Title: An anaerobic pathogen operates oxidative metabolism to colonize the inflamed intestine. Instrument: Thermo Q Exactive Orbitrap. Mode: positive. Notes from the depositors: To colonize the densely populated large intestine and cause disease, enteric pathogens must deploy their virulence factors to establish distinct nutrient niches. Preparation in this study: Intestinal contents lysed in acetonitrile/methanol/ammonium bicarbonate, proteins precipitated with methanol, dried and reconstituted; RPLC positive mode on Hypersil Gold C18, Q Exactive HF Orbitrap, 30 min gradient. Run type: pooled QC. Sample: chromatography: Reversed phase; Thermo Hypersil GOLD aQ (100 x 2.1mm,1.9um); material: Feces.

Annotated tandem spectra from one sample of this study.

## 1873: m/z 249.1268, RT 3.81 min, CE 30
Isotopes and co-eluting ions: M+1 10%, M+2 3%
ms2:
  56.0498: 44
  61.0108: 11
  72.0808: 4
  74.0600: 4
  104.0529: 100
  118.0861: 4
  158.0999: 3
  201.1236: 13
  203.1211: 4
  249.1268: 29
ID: Level 2: met-val | C10H20N2O3S | [M+H]+ | C(NC(=O)C(N)CCSC)(C(=O)O)C(C)C Regioisomers cannot be ruled out by MS2.
Peak formulas, by exact mass: m/z 56.0498 C3H6N+; m/z 61.0108 C2H5S+; m/z 72.0808 C4H10N+ valine immonium; m/z 74.0600 C3H8NO+; m/z 104.0529 C4H10NS+; m/z 118.0861 C5H12NO2+; m/z 158.0999 C8H16NS+; m/z 201.1236 C9H17N2O3+; m/z 203.1211 C9H19N2OS+; m/z 249.1268 C10H21N2O3S+ (precursor)

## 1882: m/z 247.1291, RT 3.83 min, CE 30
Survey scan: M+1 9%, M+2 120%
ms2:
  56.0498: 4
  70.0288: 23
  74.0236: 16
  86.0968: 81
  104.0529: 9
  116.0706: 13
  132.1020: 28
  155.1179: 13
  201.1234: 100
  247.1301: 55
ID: Composition C10H19N2O5+; not identified further. Confidence 1.00.
Peak formulas, by exact mass: m/z 56.0498 C3H6N+; m/z 70.0288 C3H4NO+; m/z 74.0236 C2H4NO2+; m/z 86.0968 C5H12N+; m/z 116.0706 C5H10NO2+; m/z 132.1020 C6H14NO2+; m/z 155.1179 C8H15N2O+; m/z 201.1234 C9H17N2O3+; m/z 247.1301 C10H19N2O5+ (precursor)

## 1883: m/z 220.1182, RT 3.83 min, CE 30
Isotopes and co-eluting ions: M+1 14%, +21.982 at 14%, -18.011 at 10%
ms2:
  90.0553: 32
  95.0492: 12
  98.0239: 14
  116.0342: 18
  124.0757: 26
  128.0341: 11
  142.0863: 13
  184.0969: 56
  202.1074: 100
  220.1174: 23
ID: Level 3: C9H17NO5 | [M+H]+ | pantothenic acid or isomer | OC(C(=O)NCCC(=O)O)C(C)(C)CO.
Peak formulas, by exact mass: m/z 90.0553 C3H8NO2+; m/z 95.0492 C6H7O+; m/z 98.0239 C4H4NO2+; m/z 116.0342 C4H6NO3+; m/z 124.0757 C7H10NO+; m/z 142.0863 C7H12NO2+; m/z 184.0969 C9H14NO3+; m/z 202.1074 C9H16NO4+; m/z 220.1174 C9H18NO5+ (precursor)

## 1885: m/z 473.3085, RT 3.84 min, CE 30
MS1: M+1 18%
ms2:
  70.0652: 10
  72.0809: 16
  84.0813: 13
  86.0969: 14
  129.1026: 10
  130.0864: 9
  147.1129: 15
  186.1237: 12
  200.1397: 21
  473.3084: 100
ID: C21H41N6O6+; most likely C21H40N6O6 as [M+H]+. No structure assigned. Confidence 0.96.
Peak formulas, by exact mass: m/z 70.0652 C4H8N+; m/z 72.0809 C4H10N+; m/z 84.0813 C5H10N+; m/z 86.0969 C5H12N+; m/z 129.1026 C6H13N2O+; m/z 130.0864 C6H12NO2+; m/z 147.1129 C6H15N2O2+; m/z 186.1237 C8H16N3O2+; m/z 200.1397 C9H18N3O2+; m/z 473.3084 C21H41N6O6+ (precursor)
Candidates for C21H40N6O6 [M+H]+, with the chance of each: CC(C)CC(NC(=O)C(N)CC(N)=O)C(=O)NC(C(=O)NC(CCCCN)C(=O)O)C(C)C (in silico): 0.17; CCC(C)C(NC(=O)C(N)CC(N)=O)C(=O)NC(C(=O)NC(CCCCN)C(=O)O)C(C)C (in silico): 0.05; not listed: 0.78

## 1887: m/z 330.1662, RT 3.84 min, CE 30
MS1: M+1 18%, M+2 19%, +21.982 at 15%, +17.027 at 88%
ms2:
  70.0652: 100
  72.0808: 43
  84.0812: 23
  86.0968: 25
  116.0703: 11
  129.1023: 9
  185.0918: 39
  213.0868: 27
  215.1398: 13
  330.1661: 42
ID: C14H24N3O6+; most likely C14H23N3O6 as [M+H]+. No structure assigned. Confidence 0.97.
Peak formulas, by exact mass: m/z 70.0652 C4H8N+; m/z 72.0808 C4H10N+; m/z 84.0812 C5H10N+; m/z 86.0968 C5H12N+; m/z 116.0703 C5H10NO2+; m/z 129.1023 C6H13N2O+; m/z 185.0918 C8H13N2O3+; m/z 213.0868 C9H13N2O4+; m/z 215.1398 C10H19N2O3+; m/z 330.1661 C14H24N3O6+ (precursor)

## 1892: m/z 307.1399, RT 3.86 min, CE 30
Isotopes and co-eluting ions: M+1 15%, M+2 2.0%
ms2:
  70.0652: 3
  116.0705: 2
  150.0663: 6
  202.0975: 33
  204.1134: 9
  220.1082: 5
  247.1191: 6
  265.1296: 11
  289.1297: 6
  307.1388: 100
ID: Ion C14H19N4O4+; neutral C14H18N4O4, RDBE 8; structure open.
Peak formulas, by exact mass: m/z 70.0652 C4H8N+; m/z 116.0705 C5H10NO2+; m/z 150.0663 C7H8N3O+; m/z 202.0975 C11H12N3O+; m/z 204.1134 C11H14N3O+; m/z 220.1082 C11H14N3O2+; m/z 247.1191 C12H15N4O2+; m/z 265.1296 C12H17N4O3+; m/z 289.1297 C14H17N4O3+; m/z 307.1388 C14H19N4O4+ (precursor)

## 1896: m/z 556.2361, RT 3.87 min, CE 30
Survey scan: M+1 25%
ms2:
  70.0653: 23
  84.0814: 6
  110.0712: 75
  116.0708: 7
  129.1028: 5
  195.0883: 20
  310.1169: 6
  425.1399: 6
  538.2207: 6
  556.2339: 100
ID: C22H34N7O10+; most likely C22H33N7O10 as [M+H]+. No structure assigned. Confidence 0.94.
Peak formulas, by exact mass: m/z 70.0653 C4H8N+; m/z 84.0814 C5H10N+; m/z 110.0712 C5H8N3+; m/z 116.0708 C5H10NO2+; m/z 129.1028 C6H13N2O+; m/z 195.0883 C8H11N4O2+; m/z 556.2339 C22H34N7O10+ (precursor)
Candidates for C22H33N7O10 [M+H]+, with the chance of each: CC(C)CC(NC(=O)C(CC(=O)O)NC(=O)C(CC(=O)O)NC(=O)CNC(=O)C(N)Cc1cnc[nH]1)C(=O)O (in silico): 0.08; CCC(C)C(NC(=O)C(CC(=O)O)NC(=O)C(CC(=O)O)NC(=O)CNC(=O)C(N)Cc1cnc[nH]1)C(=O)O (in silico): 0.06; not listed: 0.86

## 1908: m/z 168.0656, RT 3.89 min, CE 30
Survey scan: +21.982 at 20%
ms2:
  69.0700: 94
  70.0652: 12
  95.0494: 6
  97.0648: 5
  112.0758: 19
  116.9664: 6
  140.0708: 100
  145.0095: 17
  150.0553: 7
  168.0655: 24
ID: Composition C8H10NO3+; not identified further. Confidence 0.99.
Peak formulas, by exact mass: m/z 69.0700 C5H9+; m/z 70.0652 C4H8N+; m/z 95.0494 C6H7O+; m/z 97.0648 C6H9O+; m/z 112.0758 C6H10NO+; m/z 140.0708 C7H10NO2+; m/z 150.0553 C8H8NO2+; m/z 168.0655 C8H10NO3+ (precursor)

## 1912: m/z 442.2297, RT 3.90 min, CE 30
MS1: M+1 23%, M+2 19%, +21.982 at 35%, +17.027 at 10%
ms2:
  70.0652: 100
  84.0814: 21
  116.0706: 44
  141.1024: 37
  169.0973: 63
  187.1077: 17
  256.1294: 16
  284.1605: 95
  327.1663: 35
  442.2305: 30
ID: C19H32N5O7+; most likely C19H31N5O7 as [M+H]+. No structure assigned. Confidence 0.97.
Peak formulas, by exact mass: m/z 70.0652 C4H8N+; m/z 84.0814 C5H10N+; m/z 116.0706 C5H10NO2+; m/z 141.1024 C7H13N2O+; m/z 169.0973 C8H13N2O2+; m/z 187.1077 C8H15N2O3+; m/z 256.1294 C11H18N3O4+; m/z 284.1605 C13H22N3O4+; m/z 327.1663 C14H23N4O5+; m/z 442.2305 C19H32N5O7+ (precursor)
Candidates for C19H31N5O7 [M+H]+, with the chance of each: CC(NC(=O)C1CCCN1C(=O)C(C)NC(=O)C(N)CO)C(=O)N1CCCC1C(=O)O (in silico): 0.18; not listed: 0.82

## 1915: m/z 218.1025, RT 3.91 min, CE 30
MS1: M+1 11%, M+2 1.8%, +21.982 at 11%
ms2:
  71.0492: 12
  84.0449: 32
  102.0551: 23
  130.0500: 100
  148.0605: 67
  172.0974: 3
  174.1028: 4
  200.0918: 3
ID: C9H16NO5+; most likely C9H15NO5 as [M+H]+. No structure assigned. Confidence 1.00.
Peak formulas, by exact mass: m/z 71.0492 C4H7O+; m/z 84.0449 C4H6NO+; m/z 102.0551 C4H8NO2+; m/z 130.0500 C5H8NO3+; m/z 148.0605 C5H10NO4+
Candidates for C9H15NO5 [M+H]+, with the chance of each: 2-(butanoylamino)pentanedioic acid, CCCC(=O)NC(CCC(=O)O)C(=O)O: 0.44; not listed: 0.56

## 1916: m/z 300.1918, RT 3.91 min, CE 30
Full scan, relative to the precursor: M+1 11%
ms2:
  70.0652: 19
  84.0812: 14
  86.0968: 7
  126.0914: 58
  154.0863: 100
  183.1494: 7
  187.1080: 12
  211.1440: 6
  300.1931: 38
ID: C14H26N3O4+; most likely C14H25N3O4 as [M+H]+. No structure assigned. Confidence 0.72.
Peak formulas, by exact mass: m/z 70.0652 C4H8N+; m/z 84.0812 C5H10N+; m/z 86.0968 C5H12N+; m/z 126.0914 C7H12NO+; m/z 154.0863 C8H12NO2+; m/z 183.1494 C10H19N2O+; m/z 187.1080 C8H15N2O3+; m/z 211.1440 C11H19N2O2+; m/z 300.1931 C14H26N3O4+ (precursor)

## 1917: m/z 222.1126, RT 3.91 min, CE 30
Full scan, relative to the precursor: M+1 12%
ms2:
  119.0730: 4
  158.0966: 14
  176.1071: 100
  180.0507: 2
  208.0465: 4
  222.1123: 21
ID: Composition C12H16NO3+; not identified further. Confidence 1.00.
Peak formulas, by exact mass: m/z 158.0966 C11H12N+; m/z 176.1071 C11H14NO+; m/z 222.1123 C12H16NO3+ (precursor)

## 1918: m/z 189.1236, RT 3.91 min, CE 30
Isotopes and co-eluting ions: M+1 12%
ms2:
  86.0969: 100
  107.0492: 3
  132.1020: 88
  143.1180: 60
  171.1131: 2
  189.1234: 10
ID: C8H17N2O3+; most likely C8H16N2O3 as [M+H]+. No structure assigned. Confidence 0.98.
Peak formulas, by exact mass: m/z 86.0969 C5H12N+; m/z 132.1020 C6H14NO2+; m/z 143.1180 C7H15N2O+; m/z 189.1234 C8H17N2O3+ (precursor)
Candidates for C8H16N2O3 [M+H]+, with the chance of each: Gly-Ile, CCC(C)C(NC(=O)CN)C(=O)O: 0.16; Gly-Leu, CC(C)CC(NC(=O)CN)C(=O)O: 0.12; not listed: 0.72

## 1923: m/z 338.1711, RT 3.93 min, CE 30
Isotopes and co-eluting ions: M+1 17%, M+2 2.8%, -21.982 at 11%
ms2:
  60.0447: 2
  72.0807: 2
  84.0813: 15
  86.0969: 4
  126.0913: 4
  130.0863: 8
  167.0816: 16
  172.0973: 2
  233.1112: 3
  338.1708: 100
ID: Best ion formula, uncertain: C16H24N3O5+. Confidence 0.72.
Peak formulas, by exact mass: m/z 60.0447 C2H6NO+; m/z 72.0807 C4H10N+; m/z 84.0813 C5H10N+; m/z 86.0969 C5H12N+; m/z 126.0913 C7H12NO+; m/z 130.0863 C6H12NO2+; m/z 167.0816 C8H11N2O2+; m/z 172.0973 C8H14NO3+; m/z 338.1708 C16H24N3O5+ (precursor)

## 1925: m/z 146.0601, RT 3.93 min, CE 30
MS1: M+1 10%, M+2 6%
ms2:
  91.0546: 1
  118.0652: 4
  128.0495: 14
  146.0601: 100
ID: Composition C9H8NO+; not identified further. Confidence 1.00.
Peak formulas, by exact mass: m/z 91.0546 C7H7+; m/z 118.0652 C8H8N+; m/z 128.0495 C9H6N+; m/z 146.0601 C9H8NO+ (precursor)

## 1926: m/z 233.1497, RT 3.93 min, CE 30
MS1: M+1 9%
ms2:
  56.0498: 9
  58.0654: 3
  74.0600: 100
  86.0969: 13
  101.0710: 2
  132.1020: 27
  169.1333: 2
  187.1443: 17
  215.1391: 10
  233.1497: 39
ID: Composition C10H21N2O4+; not identified further. Confidence 1.00.
Peak formulas, by exact mass: m/z 56.0498 C3H6N+; m/z 74.0600 C3H8NO+; m/z 86.0969 C5H12N+; m/z 132.1020 C6H14NO2+; m/z 187.1443 C9H19N2O2+; m/z 215.1391 C10H19N2O3+; m/z 233.1497 C10H21N2O4+ (precursor)

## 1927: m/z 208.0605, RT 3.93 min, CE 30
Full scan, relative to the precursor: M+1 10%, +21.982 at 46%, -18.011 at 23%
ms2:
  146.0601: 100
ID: Composition C10H10NO4+; not identified further. Confidence 0.98.
Peak formulas, by exact mass: m/z 146.0601 C9H8NO+

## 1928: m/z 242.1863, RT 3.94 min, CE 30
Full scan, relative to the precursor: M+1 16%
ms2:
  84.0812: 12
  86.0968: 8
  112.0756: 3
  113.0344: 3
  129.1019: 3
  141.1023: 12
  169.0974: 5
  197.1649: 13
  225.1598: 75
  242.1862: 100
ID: C12H24N3O2+; most likely C12H23N3O2 as [M+H]+. No structure assigned. Confidence 0.74.
Peak formulas, by exact mass: m/z 84.0812 C5H10N+; m/z 86.0968 C5H12N+; m/z 113.0344 C4H5N2O2+; m/z 129.1019 C6H13N2O+; m/z 141.1023 C7H13N2O+; m/z 169.0974 C8H13N2O2+; m/z 197.1649 C11H21N2O+; m/z 225.1598 C12H21N2O2+; m/z 242.1862 C12H24N3O2+ (precursor)
Candidates for C12H23N3O2 [M+H]+, with the chance of each: 3-(4-aminobutyl)-6-(2-methylpropyl)piperazine-2,5-dione, CC(C)CC1NC(=O)C(CCCCN)NC1=O: 0.40; 3-(4-aminobutyl)-6-[(2S)-butan-2-yl]piperazine-2,5-dione, CCC(C)C1NC(=O)C(CCCCN)NC1=O (in silico): 0.10; not listed: 0.50

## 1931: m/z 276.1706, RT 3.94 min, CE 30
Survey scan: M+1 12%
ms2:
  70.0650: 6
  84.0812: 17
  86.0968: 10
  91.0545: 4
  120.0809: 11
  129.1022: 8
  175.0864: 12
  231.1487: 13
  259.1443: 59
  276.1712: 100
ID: Composition C15H22N3O2+; not identified further. Likely class: Carboxylic acids and derivatives. Confidence 1.00.
Peak formulas, by exact mass: m/z 70.0650 C4H8N+; m/z 84.0812 C5H10N+; m/z 86.0968 C5H12N+; m/z 91.0545 C7H7+; m/z 120.0809 C8H10N+; m/z 129.1022 C6H13N2O+; m/z 175.0864 C10H11N2O+; m/z 231.1487 C14H19N2O+; m/z 259.1443 C15H19N2O2+; m/z 276.1712 C15H22N3O2+ (precursor)
Candidates for C15H21N3O2 [M+H]+, with the chance of each: 3-(4-aminobutyl)-6-benzylpiperazine-2,5-dione, NCCCCC1NC(=O)C(Cc2ccccc2)NC1=O: 0.41; not listed: 0.59

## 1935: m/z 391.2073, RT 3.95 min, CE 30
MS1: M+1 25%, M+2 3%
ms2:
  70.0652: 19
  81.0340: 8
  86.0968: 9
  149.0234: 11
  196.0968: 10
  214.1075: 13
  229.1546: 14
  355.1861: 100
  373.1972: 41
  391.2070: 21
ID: C17H31N2O8+; most likely C17H30N2O8 as [M+H]+. No structure assigned. Confidence 0.97.
Peak formulas, by exact mass: m/z 70.0652 C4H8N+; m/z 81.0340 C5H5O+; m/z 86.0968 C5H12N+; m/z 149.0234 C8H5O3+; m/z 196.0968 C10H14NO3+; m/z 214.1075 C10H16NO4+; m/z 229.1546 C11H21N2O3+; m/z 355.1861 C17H27N2O6+; m/z 373.1972 C17H29N2O7+; m/z 391.2070 C17H31N2O8+ (precursor)
Candidates for C17H30N2O8 [M+H]+, with the chance of each: CC(C)CC(NC(=O)C1CCCN1CC(=O)C(O)C(O)C(O)CO)C(=O)O (in silico): 0.06; CCC(C)C(NC(=O)C1CCCN1CC(=O)C(O)C(O)C(O)CO)C(=O)O (in silico): 0.05; not listed: 0.89

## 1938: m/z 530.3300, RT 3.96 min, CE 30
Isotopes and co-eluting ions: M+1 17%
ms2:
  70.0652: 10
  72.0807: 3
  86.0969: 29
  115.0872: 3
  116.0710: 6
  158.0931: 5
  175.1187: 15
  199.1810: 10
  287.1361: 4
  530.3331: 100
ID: C23H44N7O7+; most likely C23H43N7O7 as [M+H]+. No structure assigned. Confidence 0.95.
Peak formulas, by exact mass: m/z 70.0652 C4H8N+; m/z 72.0807 C4H10N+; m/z 86.0969 C5H12N+; m/z 115.0872 C5H11N2O+; m/z 116.0710 C5H10NO2+; m/z 158.0931 C6H12N3O2+; m/z 175.1187 C6H15N4O2+; m/z 199.1810 C11H23N2O+; m/z 287.1361 C11H19N4O5+; m/z 530.3331 C23H44N7O7+ (precursor)

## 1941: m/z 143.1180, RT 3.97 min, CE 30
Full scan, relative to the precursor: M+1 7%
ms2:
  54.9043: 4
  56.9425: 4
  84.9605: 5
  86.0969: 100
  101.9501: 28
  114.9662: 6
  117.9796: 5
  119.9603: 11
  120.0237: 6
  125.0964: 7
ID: Composition C7H15N2O+; not identified further. Possibly formed in the source. Confidence 0.98.
Peak formulas, by exact mass: m/z 86.0969 C5H12N+

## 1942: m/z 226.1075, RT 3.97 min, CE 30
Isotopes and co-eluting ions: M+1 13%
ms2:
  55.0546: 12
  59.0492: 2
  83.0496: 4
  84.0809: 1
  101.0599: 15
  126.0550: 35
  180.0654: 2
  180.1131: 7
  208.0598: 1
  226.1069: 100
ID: Composition C11H16NO4+; not identified further. Confidence 1.00.
Peak formulas, by exact mass: m/z 55.0546 C4H7+; m/z 59.0492 C3H7O+; m/z 83.0496 C5H7O+; m/z 84.0809 C5H10N+; m/z 101.0599 C5H9O2+; m/z 126.0550 C6H8NO2+; m/z 180.0654 C9H10NO3+; m/z 226.1069 C11H16NO4+ (precursor)

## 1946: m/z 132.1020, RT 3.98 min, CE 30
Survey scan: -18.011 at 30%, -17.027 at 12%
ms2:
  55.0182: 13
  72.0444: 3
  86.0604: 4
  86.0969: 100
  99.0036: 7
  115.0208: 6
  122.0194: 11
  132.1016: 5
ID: C6H14NO2+; most likely C6H13NO2 as [M+H]+. No structure assigned. Likely class: Carboxylic acids and derivatives. Confidence 0.95.
Peak formulas, by exact mass: m/z 55.0182 C3H3O+; m/z 86.0604 C4H8NO+; m/z 86.0969 C5H12N+; m/z 132.1016 C6H14NO2+ (precursor)
Candidates for C6H13NO2 [M+H]+, with the chance of each: Leucine, CC(C)CC(N)C(=O)O: 0.10; Isoleucine, CCC(C)C(N)C(=O)O: 0.10; Norleucine, CCCCC(N)C(=O)O: 0.03; not listed: 0.77

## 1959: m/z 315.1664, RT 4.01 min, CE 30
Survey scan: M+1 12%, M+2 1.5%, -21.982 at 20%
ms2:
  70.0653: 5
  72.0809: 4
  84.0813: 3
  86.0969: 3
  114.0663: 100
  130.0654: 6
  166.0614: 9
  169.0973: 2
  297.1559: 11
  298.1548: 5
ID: C13H23N4O5+; most likely C13H22N4O5 as [M+H]+. No structure assigned. Confidence 0.85.
Peak formulas, by exact mass: m/z 70.0653 C4H8N+; m/z 114.0663 C4H8N3O+; m/z 130.0654 C9H8N+; m/z 166.0614 C7H8N3O2+; m/z 297.1559 C13H21N4O4+

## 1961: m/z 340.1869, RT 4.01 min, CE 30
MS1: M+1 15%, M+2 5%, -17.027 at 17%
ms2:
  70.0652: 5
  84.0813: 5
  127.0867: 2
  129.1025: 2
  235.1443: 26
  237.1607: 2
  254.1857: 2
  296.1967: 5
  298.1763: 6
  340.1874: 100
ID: Composition C16H26N3O5+; not identified further. Confidence 0.98.
Peak formulas, by exact mass: m/z 70.0652 C4H8N+; m/z 84.0813 C5H10N+; m/z 127.0867 C6H11N2O+; m/z 129.1025 C6H13N2O+; m/z 235.1443 C13H19N2O2+; m/z 237.1607 C13H21N2O2+; m/z 254.1857 C13H24N3O2+; m/z 296.1967 C15H26N3O3+; m/z 298.1763 C14H24N3O4+; m/z 340.1874 C16H26N3O5+ (precursor)

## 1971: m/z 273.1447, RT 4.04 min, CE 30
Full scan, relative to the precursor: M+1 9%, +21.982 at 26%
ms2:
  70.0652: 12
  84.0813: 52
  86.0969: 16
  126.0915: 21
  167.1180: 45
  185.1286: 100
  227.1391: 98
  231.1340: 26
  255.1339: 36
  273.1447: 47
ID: C12H21N2O5+; most likely C12H20N2O5 as [M+H]+. No structure assigned. Likely class: Carboxylic acids and derivatives. Confidence 0.87.
Peak formulas, by exact mass: m/z 70.0652 C4H8N+; m/z 84.0813 C5H10N+; m/z 86.0969 C5H12N+; m/z 126.0915 C7H12NO+; m/z 167.1180 C9H15N2O+; m/z 185.1286 C9H17N2O2+; m/z 227.1391 C11H19N2O3+; m/z 231.1340 C10H19N2O4+; m/z 255.1339 C12H19N2O4+; m/z 273.1447 C12H21N2O5+ (precursor)
Candidates for C12H20N2O5 [M+H]+, with the chance of each: 2-acetamido-6-(4-hydroxy-2-oxopyrrolidin-1-yl)hexanoic acid, CC(=O)NC(CCCCN1CC(O)CC1=O)C(=O)O: 0.50; not listed: 0.50

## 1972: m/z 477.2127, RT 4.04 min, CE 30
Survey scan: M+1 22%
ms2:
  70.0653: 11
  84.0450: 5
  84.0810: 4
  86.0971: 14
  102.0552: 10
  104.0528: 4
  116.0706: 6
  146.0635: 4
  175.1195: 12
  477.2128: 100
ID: C18H33N6O7S+; most likely C18H32N6O7S as [M+H]+. No structure assigned. Confidence 0.92.
Peak formulas, by exact mass: m/z 70.0653 C4H8N+; m/z 84.0450 C4H6NO+; m/z 84.0810 C5H10N+; m/z 86.0971 C5H12N+; m/z 102.0552 C4H8NO2+; m/z 104.0528 C4H10NS+; m/z 116.0706 C5H10NO2+; m/z 146.0635 C6H12NOS+; m/z 175.1195 C6H15N4O2+; m/z 477.2128 C18H33N6O7S+ (precursor)
Candidates for C18H32N6O7S [M+H]+, with the chance of each: CSCCC(NC(C)=O)C(=O)NC(CCC(=O)O)C(=O)NC(CCCNC(=N)N)C(=O)O (in silico): 0.19; not listed: 0.81

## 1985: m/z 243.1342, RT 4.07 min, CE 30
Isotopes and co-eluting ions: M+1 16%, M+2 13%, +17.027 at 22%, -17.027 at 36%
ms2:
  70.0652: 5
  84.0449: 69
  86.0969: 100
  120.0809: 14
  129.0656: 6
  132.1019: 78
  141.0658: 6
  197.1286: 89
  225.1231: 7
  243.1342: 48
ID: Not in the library, but it fragments like Pyroglutamylvaline (CC(C)C(NC(=O)C1CCC(=O)N1)C(=O)O) offset by +14.0157 = +CH2. 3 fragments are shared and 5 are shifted. So [M+H]+ of C11H18N2O4. Most simply one more CH2 (methylated form or homolog), position undetermined. Treat the relationship as a lead only.
Peak formulas, by exact mass: m/z 70.0652 C4H8N+; m/z 84.0449 C4H6NO+; m/z 86.0969 C5H12N+; m/z 129.0656 C5H9N2O2+; m/z 132.1019 C6H14NO2+; m/z 197.1286 C10H17N2O2+; m/z 225.1231 C11H17N2O3+; m/z 243.1342 C11H19N2O4+ (precursor)

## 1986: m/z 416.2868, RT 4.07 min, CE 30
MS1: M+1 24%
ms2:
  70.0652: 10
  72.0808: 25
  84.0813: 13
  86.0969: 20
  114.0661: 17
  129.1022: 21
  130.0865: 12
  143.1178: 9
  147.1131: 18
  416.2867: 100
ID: C19H38N5O5+; most likely C19H37N5O5 as [M+H]+. No structure assigned. Likely class: Polypeptides. Confidence 0.96.
Peak formulas, by exact mass: m/z 70.0652 C4H8N+; m/z 72.0808 C4H10N+; m/z 84.0813 C5H10N+; m/z 86.0969 C5H12N+; m/z 114.0661 C4H8N3O+; m/z 129.1022 C6H13N2O+; m/z 130.0865 C6H12NO2+; m/z 143.1178 C7H15N2O+; m/z 147.1131 C6H15N2O2+; m/z 416.2867 C19H38N5O5+ (precursor)

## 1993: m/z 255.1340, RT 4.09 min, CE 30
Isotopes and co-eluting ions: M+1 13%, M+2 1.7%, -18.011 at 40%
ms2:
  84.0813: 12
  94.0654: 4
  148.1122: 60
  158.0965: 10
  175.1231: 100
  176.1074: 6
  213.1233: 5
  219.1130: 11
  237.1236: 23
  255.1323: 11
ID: Composition C12H19N2O4+; not identified further. Possibly formed in the source. Confidence 1.00.
Peak formulas, by exact mass: m/z 84.0813 C5H10N+; m/z 94.0654 C6H8N+; m/z 148.1122 C10H14N+; m/z 158.0965 C11H12N+; m/z 175.1231 C11H15N2+; m/z 176.1074 C11H14NO+; m/z 213.1233 C10H17N2O3+; m/z 219.1130 C12H15N2O2+; m/z 237.1236 C12H17N2O3+; m/z 255.1323 C12H19N2O4+ (precursor)

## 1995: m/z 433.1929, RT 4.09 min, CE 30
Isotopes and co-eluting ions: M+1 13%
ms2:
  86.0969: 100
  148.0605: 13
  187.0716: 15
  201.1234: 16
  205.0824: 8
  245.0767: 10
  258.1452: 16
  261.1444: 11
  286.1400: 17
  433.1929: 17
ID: C17H29N4O9+; most likely C17H28N4O9 as [M+H]+. No structure assigned. Confidence 0.95.
Peak formulas, by exact mass: m/z 86.0969 C5H12N+; m/z 148.0605 C5H10NO4+; m/z 187.0716 C7H11N2O4+; m/z 201.1234 C9H17N2O3+; m/z 205.0824 C7H13N2O5+; m/z 245.0767 C9H13N2O6+; m/z 258.1452 C11H20N3O4+; m/z 261.1444 C11H21N2O5+; m/z 286.1400 C12H20N3O5+; m/z 433.1929 C17H29N4O9+ (precursor)

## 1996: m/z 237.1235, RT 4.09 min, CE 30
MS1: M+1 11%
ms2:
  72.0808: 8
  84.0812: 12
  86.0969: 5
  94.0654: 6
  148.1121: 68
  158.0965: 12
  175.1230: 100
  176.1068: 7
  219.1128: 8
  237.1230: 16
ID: Composition C12H17N2O3+; not identified further. Confidence 1.00.
Peak formulas, by exact mass: m/z 72.0808 C4H10N+; m/z 84.0812 C5H10N+; m/z 86.0969 C5H12N+; m/z 94.0654 C6H8N+; m/z 148.1121 C10H14N+; m/z 158.0965 C11H12N+; m/z 175.1230 C11H15N2+; m/z 176.1068 C11H14NO+; m/z 219.1128 C12H15N2O2+; m/z 237.1230 C12H17N2O3+ (precursor)

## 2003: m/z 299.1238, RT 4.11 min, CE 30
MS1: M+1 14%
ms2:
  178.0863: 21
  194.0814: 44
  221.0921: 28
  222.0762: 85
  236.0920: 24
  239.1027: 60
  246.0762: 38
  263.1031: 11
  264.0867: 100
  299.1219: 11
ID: Composition C13H19N2O6+; not identified further. Confidence 0.94.
Peak formulas, by exact mass: m/z 178.0863 C10H12NO2+; m/z 194.0814 C10H12NO3+; m/z 221.0921 C11H13N2O3+; m/z 222.0762 C11H12NO4+; m/z 236.0920 C12H14NO4+; m/z 239.1027 C11H15N2O4+; m/z 246.0762 C13H12NO4+; m/z 263.1031 C13H15N2O4+; m/z 264.0867 C13H14NO5+; m/z 299.1219 C13H19N2O6+ (precursor)

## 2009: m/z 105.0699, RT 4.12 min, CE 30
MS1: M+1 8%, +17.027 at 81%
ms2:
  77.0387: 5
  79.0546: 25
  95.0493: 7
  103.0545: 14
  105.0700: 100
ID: Composition C8H9+; not identified further. Possibly formed in the source. Confidence 1.00.
Peak formulas, by exact mass: m/z 77.0387 C6H5+; m/z 79.0546 C6H7+; m/z 105.0700 C8H9+ (precursor)

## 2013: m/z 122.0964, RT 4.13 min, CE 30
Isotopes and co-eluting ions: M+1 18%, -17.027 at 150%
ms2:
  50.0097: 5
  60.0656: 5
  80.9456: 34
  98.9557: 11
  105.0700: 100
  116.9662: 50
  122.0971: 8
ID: Composition C8H12N+; not identified further. Confidence 1.00.
Peak formulas, by exact mass: m/z 105.0700 C8H9+; m/z 122.0971 C8H12N+ (precursor)

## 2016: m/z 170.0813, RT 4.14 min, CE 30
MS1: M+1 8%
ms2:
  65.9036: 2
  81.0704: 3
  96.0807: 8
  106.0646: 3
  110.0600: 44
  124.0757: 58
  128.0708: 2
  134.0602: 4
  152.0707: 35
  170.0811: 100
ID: Composition C8H12NO3+; not identified further. Confidence 1.00.
Peak formulas, by exact mass: m/z 81.0704 C6H9+; m/z 96.0807 C6H10N+; m/z 106.0646 C7H8N+; m/z 110.0600 C6H8NO+; m/z 124.0757 C7H10NO+; m/z 134.0602 C8H8NO+; m/z 152.0707 C8H10NO2+; m/z 170.0811 C8H12NO3+ (precursor)

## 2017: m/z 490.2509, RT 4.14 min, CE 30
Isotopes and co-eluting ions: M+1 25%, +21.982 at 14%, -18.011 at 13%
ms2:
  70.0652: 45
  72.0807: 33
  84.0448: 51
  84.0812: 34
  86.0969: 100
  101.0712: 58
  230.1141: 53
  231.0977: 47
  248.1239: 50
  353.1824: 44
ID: C20H36N5O9+; most likely C20H35N5O9 as [M+H]+. No structure assigned. Confidence 0.91.
Peak formulas, by exact mass: m/z 70.0652 C4H8N+; m/z 72.0807 C4H10N+; m/z 84.0448 C4H6NO+; m/z 84.0812 C5H10N+; m/z 86.0969 C5H12N+; m/z 101.0712 C4H9N2O+; m/z 230.1141 C9H16N3O4+; m/z 231.0977 C9H15N2O5+; m/z 248.1239 C9H18N3O5+; m/z 353.1824 C16H25N4O5+
